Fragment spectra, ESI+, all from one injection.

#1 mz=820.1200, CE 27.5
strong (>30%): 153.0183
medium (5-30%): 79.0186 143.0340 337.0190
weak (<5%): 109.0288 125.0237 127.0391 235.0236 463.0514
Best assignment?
Level 3: related to the [M+NH4]+ ion of [(2R,3R,4R,5R,6S)-5-hydroxy-3,4,6-tris[(3,4,5-trihydroxybenzoyl)oxy]oxan-2-yl]methyl 3,4,5-trihydroxybenzoate, O=C(OCC1OC(OC(=O)c2cc(O)c(O)c(O)c2)C(O)C(OC(=O)c2cc(O)c(O)c(O)c2)C1OC(=O)c1cc(O)c(O)c(O)c1)c1cc(O)c(O)c(O)c1, with +O -H2 (+13.9793 Da). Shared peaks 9, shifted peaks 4. Likely C34H26O23, observed as [M+NH4]+. The scaffold is a hypothesis.
Annotated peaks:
79.0186: C5H3O+
109.0288: C6H5O2+
125.0237: C6H5O3+
143.0340: C6H7O4+
153.0183: C7H5O4+
463.0514: C20H15O13+

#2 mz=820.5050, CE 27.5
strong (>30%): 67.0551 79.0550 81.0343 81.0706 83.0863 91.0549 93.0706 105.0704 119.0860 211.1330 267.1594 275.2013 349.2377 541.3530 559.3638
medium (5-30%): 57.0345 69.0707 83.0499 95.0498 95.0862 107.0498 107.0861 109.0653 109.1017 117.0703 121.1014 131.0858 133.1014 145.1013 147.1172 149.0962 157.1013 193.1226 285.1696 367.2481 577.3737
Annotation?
C41H74NO15+; most likely C41H70O15 as [M+NH4]+. No structure assigned. (p = 0.97).
Annotated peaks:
57.0345: C3H5O+
67.0551: C5H7+
69.0707: C5H9+
79.0550: C6H7+
81.0343: C5H5O+
81.0706: C6H9+
83.0499: C5H7O+
83.0863: C6H11+
91.0549: C7H7+
93.0706: C7H9+
95.0498: C6H7O+
95.0862: C7H11+
105.0704: C8H9+
107.0498: C7H7O+
107.0861: C8H11+
109.0653: C7H9O+
109.1017: C8H13+
117.0703: C9H9+
119.0860: C9H11+
121.1014: C9H13+
131.0858: C10H11+
133.1014: C10H13+
145.1013: C11H13+
147.1172: C11H15+
149.0962: C10H13O+
157.1013: C12H13+
193.1226: C12H17O2+
211.1330: C12H19O3+
267.1594: C15H23O4+
275.2013: C18H27O2+
285.1696: C15H25O5+
349.2377: C21H33O4+
367.2481: C21H35O5+

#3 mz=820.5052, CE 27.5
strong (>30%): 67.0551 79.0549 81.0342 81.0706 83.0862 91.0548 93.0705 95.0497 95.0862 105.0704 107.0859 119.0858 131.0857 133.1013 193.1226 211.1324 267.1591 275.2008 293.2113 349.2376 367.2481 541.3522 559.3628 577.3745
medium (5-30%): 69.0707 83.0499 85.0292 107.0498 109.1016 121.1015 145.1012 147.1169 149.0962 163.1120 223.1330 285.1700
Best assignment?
C41H74NO15+; most likely C41H70O15 as [M+NH4]+. No structure assigned. (p = 0.97).
Annotated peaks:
67.0551: C5H7+
69.0707: C5H9+
79.0549: C6H7+
81.0342: C5H5O+
81.0706: C6H9+
83.0499: C5H7O+
83.0862: C6H11+
85.0292: C4H5O2+
91.0548: C7H7+
93.0705: C7H9+
95.0497: C6H7O+
95.0862: C7H11+
105.0704: C8H9+
107.0498: C7H7O+
107.0859: C8H11+
109.1016: C8H13+
119.0858: C9H11+
121.1015: C9H13+
131.0857: C10H11+
133.1013: C10H13+
145.1012: C11H13+
147.1169: C11H15+
149.0962: C10H13O+
163.1120: C11H15O+
193.1226: C12H17O2+
211.1324: C12H19O3+
223.1330: C13H19O3+
267.1591: C15H23O4+
275.2008: C18H27O2+
285.1700: C15H25O5+
293.2113: C18H29O3+
349.2376: C21H33O4+
367.2481: C21H35O5+

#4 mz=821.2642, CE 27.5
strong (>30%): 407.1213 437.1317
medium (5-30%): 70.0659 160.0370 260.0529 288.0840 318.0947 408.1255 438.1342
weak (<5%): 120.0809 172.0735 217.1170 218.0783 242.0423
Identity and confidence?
No annotation.

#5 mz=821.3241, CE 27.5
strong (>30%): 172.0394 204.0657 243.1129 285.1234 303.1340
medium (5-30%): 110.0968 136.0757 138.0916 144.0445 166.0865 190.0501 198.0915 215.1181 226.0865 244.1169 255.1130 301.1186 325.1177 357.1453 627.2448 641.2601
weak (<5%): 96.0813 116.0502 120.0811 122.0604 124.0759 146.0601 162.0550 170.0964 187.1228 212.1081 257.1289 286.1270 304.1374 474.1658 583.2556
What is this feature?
C41H49N4O14+; most likely C41H48N4O14 as [M+H]+. No structure assigned. Class: Tetrapyrroles and derivatives. (p = 0.95).
Annotated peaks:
110.0968: C7H12N+
122.0604: C7H8NO+
124.0759: C7H10NO+
136.0757: C8H10NO+
138.0916: C8H12NO+
144.0445: C9H6NO+
166.0865: C9H12NO2+
172.0394: C10H6NO2+
190.0501: C10H8NO3+
198.0915: C13H12NO+
204.0657: C11H10NO3+
212.1081: C14H14NO+
215.1181: C13H15N2O+
226.0865: C14H12NO2+
243.1129: C14H15N2O2+
255.1130: C15H15N2O2+
257.1289: C15H17N2O2+
285.1234: C16H17N2O3+
301.1186: C16H17N2O4+
303.1340: C16H19N2O4+
357.1453: C19H21N2O5+

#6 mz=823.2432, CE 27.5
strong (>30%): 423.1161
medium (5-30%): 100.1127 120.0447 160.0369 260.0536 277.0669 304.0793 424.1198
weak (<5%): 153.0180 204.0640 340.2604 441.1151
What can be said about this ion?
No confident match or formula.

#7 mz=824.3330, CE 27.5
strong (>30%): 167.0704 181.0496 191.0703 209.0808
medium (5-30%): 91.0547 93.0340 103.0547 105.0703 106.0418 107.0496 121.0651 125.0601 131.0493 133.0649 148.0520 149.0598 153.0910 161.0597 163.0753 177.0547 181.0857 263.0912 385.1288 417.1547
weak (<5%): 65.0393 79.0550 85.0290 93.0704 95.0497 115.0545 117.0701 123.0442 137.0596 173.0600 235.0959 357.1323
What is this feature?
C39H54NO18+; most likely C39H50O18 as [M+NH4]+. No structure assigned. (p = 0.99).
Annotated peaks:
65.0393: C5H5+
79.0550: C6H7+
85.0290: C4H5O2+
91.0547: C7H7+
93.0340: C6H5O+
103.0547: C8H7+
105.0703: C8H9+
106.0418: C7H6O+•
107.0496: C7H7O+
115.0545: C9H7+
121.0651: C8H9O+
123.0442: C7H7O2+
125.0601: C7H9O2+
131.0493: C9H7O+
133.0649: C9H9O+
137.0596: C8H9O2+
149.0598: C9H9O2+
153.0910: C9H13O2+
161.0597: C10H9O2+
163.0753: C10H11O2+
167.0704: C9H11O3+
177.0547: C10H9O3+
181.0496: C9H9O4+
181.0857: C10H13O3+
191.0703: C11H11O3+
209.0808: C11H13O4+
235.0959: C13H15O4+
263.0912: C14H15O5+
385.1288: C21H21O7+
417.1547: C22H25O8+

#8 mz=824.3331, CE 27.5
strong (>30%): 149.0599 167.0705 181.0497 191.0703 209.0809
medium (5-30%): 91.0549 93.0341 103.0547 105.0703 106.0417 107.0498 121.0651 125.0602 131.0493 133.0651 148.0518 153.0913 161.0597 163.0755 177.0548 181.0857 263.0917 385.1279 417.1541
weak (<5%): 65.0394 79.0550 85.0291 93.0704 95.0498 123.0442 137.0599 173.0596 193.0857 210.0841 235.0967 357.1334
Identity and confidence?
C39H54NO18+; most likely C39H50O18 as [M+NH4]+. No structure assigned. (p = 0.99).
Annotated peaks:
65.0394: C5H5+
79.0550: C6H7+
85.0291: C4H5O2+
91.0549: C7H7+
93.0341: C6H5O+
93.0704: C7H9+
103.0547: C8H7+
105.0703: C8H9+
106.0417: C7H6O+•
107.0498: C7H7O+
121.0651: C8H9O+
125.0602: C7H9O2+
131.0493: C9H7O+
133.0651: C9H9O+
137.0599: C8H9O2+
149.0599: C9H9O2+
153.0913: C9H13O2+
161.0597: C10H9O2+
163.0755: C10H11O2+
167.0705: C9H11O3+
173.0596: C11H9O2+
177.0548: C10H9O3+
181.0497: C9H9O4+
181.0857: C10H13O3+
191.0703: C11H11O3+
209.0809: C11H13O4+
235.0967: C13H15O4+
263.0917: C14H15O5+
385.1279: C21H21O7+
417.1541: C22H25O8+

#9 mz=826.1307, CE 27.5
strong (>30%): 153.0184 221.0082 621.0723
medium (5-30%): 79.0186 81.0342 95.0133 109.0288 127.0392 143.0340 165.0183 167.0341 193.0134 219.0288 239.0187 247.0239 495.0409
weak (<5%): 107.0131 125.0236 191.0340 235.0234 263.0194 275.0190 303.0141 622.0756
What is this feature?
C33H32NO24+; most likely C33H28O24 as [M+NH4]+. No structure assigned. Class: Tannins. (p = 0.99).
Annotated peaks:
79.0186: C5H3O+
81.0342: C5H5O+
95.0133: C5H3O2+
109.0288: C6H5O2+
125.0236: C6H5O3+
127.0392: C6H7O3+
143.0340: C6H7O4+
153.0184: C7H5O4+
165.0183: C8H5O4+
167.0341: C8H7O4+
191.0340: C10H7O4+
193.0134: C9H5O5+
219.0288: C11H7O5+
239.0187: C10H7O7+
247.0239: C12H7O6+
263.0194: C12H7O7+
275.0190: C13H7O7+
495.0409: C20H15O15+
621.0723: C26H21O18+

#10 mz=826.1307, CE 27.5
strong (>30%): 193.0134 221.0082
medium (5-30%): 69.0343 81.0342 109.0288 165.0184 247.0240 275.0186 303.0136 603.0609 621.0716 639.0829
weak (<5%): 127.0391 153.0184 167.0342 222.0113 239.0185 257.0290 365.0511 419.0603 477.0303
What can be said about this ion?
C33H32NO24+; most likely C33H28O24 as [M+NH4]+. No structure assigned. Class: Tannins. (p = 0.95).
Ranked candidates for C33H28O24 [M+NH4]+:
12% O=C(OC1OC(CO)C2OC(=O)C34CC(=O)C(O)(OC35C(=O)OC3C(O)COC35O)C3(O)Oc5c(O)c(O)cc(c5C34)C(=O)OC1C2O)c1cc(O)c(O)c(O)c1
88% something else
Annotated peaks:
69.0343: C4H5O+
81.0342: C5H5O+
109.0288: C6H5O2+
165.0184: C8H5O4+
193.0134: C9H5O5+
247.0240: C12H7O6+
275.0186: C13H7O7+
365.0511: C16H13O10+
477.0303: C20H13O14+
603.0609: C26H19O17+
621.0716: C26H21O18+
639.0829: C26H23O19+

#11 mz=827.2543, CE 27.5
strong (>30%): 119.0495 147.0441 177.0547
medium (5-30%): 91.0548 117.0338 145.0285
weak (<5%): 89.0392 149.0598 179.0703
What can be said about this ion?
No confident match or formula.

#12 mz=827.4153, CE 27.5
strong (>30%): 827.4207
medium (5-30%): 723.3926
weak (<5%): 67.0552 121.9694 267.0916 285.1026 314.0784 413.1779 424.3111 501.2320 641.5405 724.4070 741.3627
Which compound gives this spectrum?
Not annotated.

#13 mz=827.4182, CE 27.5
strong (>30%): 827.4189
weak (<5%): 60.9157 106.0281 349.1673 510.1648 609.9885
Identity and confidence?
Unknown.

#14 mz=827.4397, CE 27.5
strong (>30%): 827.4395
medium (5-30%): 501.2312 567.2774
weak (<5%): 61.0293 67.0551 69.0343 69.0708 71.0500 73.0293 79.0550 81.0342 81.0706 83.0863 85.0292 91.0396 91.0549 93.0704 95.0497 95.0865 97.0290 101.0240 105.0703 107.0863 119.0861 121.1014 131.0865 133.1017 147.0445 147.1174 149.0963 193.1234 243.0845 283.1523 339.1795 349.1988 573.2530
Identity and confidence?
C40H68NaO16+; most likely C40H68O16 as [M+Na]+. No structure assigned. (p = 0.91).
Annotated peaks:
61.0293: C2H5O2+
67.0551: C5H7+
69.0343: C4H5O+
69.0708: C5H9+
71.0500: C4H7O+
73.0293: C3H5O2+
79.0550: C6H7+
81.0342: C5H5O+
81.0706: C6H9+
83.0863: C6H11+
85.0292: C4H5O2+
91.0396: C3H7O3+
91.0549: C7H7+
93.0704: C7H9+
95.0497: C6H7O+
95.0865: C7H11+
97.0290: C5H5O2+
101.0240: C4H5O3+
105.0703: C8H9+
107.0863: C8H11+
119.0861: C9H11+
121.1014: C9H13+
131.0865: C10H11+
133.1017: C10H13+
147.0445: C9H7O2+
147.1174: C11H15+
149.0963: C10H13O+
193.1234: C12H17O2+
243.0845: C9H16NaO6+
283.1523: C13H24NaO5+
349.1988: C18H30NaO5+
501.2312: C22H38NaO11+
567.2774: C27H44NaO11+
573.2530: C25H42NaO13+
827.4395: C40H68NaO16+ (precursor)

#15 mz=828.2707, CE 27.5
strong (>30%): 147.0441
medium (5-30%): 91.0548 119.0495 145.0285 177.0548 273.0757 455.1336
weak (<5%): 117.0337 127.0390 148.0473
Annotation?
C40H46NO18+; most likely C40H42O18 as [M+NH4]+. No structure assigned. (p = 0.99).
Ranked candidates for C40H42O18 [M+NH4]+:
13% Lapathoside C, COc1cc(C=CC(=O)OCC2OC(OC3(CO)OC(COC(=O)C=Cc4ccc(O)cc4)C(O)C3OC(=O)C=Cc3ccc(O)cc3)C(O)C(O)C2O)ccc1O
4% COc1cc(C=CC(=O)OC2C(O)C(COC(=O)C=Cc3ccc(O)cc3)OC2(COC(=O)C=Cc2ccc(O)cc2)OC2OC(CO)C(O)C(O)C2O)ccc1O
83% something else
Annotated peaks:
91.0548: C7H7+
119.0495: C8H7O+
145.0285: C9H5O2+
147.0441: C9H7O2+
177.0548: C10H9O3+
273.0757: C15H13O5+
455.1336: C24H23O9+

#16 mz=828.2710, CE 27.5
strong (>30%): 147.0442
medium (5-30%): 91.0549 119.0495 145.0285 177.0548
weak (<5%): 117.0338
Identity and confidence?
C40H46NO18+; most likely C40H42O18 as [M+NH4]+. No structure assigned. (p = 0.99).
Ranked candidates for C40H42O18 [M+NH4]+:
13% Lapathoside C, COc1cc(C=CC(=O)OCC2OC(OC3(CO)OC(COC(=O)C=Cc4ccc(O)cc4)C(O)C3OC(=O)C=Cc3ccc(O)cc3)C(O)C(O)C2O)ccc1O
4% COc1cc(C=CC(=O)OC2C(O)C(COC(=O)C=Cc3ccc(O)cc3)OC2(COC(=O)C=Cc2ccc(O)cc2)OC2OC(CO)C(O)C(O)C2O)ccc1O
83% something else
Annotated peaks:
91.0549: C7H7+
119.0495: C8H7O+
145.0285: C9H5O2+
147.0442: C9H7O2+
177.0548: C10H9O3+

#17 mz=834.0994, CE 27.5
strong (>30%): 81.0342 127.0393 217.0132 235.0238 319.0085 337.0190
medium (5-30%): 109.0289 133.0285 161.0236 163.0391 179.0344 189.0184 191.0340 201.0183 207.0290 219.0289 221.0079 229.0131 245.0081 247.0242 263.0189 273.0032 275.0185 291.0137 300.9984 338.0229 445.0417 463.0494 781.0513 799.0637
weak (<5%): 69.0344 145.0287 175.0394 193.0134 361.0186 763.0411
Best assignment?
C34H28NO24+; most likely C34H24O24 as [M+NH4]+. No structure assigned. (p = 0.94).
Annotated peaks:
81.0342: C5H5O+
109.0289: C6H5O2+
127.0393: C6H7O3+
133.0285: C8H5O2+
161.0236: C9H5O3+
163.0391: C9H7O3+
179.0344: C9H7O4+
191.0340: C10H7O4+
207.0290: C10H7O5+
219.0289: C11H7O5+
235.0238: C11H7O6+
247.0242: C12H7O6+
263.0189: C12H7O7+
275.0185: C13H7O7+
291.0137: C13H7O8+
337.0190: C14H9O10+
445.0417: C20H13O12+
763.0411: C34H19O21+ (H9NO3 lost)
781.0513: C34H21O22+ (2 H2O + NH3 lost)
799.0637: C34H23O23+ (H2O + NH3 lost)

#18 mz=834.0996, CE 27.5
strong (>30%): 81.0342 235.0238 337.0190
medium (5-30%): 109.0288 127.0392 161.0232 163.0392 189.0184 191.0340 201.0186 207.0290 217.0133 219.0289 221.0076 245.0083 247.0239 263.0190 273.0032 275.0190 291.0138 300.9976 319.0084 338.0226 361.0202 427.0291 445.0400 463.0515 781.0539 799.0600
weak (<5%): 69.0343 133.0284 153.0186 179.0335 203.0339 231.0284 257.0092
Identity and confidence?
C34H28NO24+; most likely C34H24O24 as [M+NH4]+. No structure assigned. (p = 0.95).
Annotated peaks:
81.0342: C5H5O+
109.0288: C6H5O2+
127.0392: C6H7O3+
133.0284: C8H5O2+
153.0186: C7H5O4+
161.0232: C9H5O3+
163.0392: C9H7O3+
191.0340: C10H7O4+
207.0290: C10H7O5+
219.0289: C11H7O5+
231.0284: C12H7O5+
235.0238: C11H7O6+
247.0239: C12H7O6+
263.0190: C12H7O7+
275.0190: C13H7O7+
291.0138: C13H7O8+
337.0190: C14H9O10+
361.0202: C16H9O10+
427.0291: C20H11O11+
445.0400: C20H13O12+
463.0515: C20H15O13+
781.0539: C34H21O22+ (2 H2O + NH3 lost)

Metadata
Organism listed for the study: Persicaria chinensis
Acquired on: Q Exactive
Study: Reference metabolome of Persicaria chinensis, several tissues, redundant spectra removed
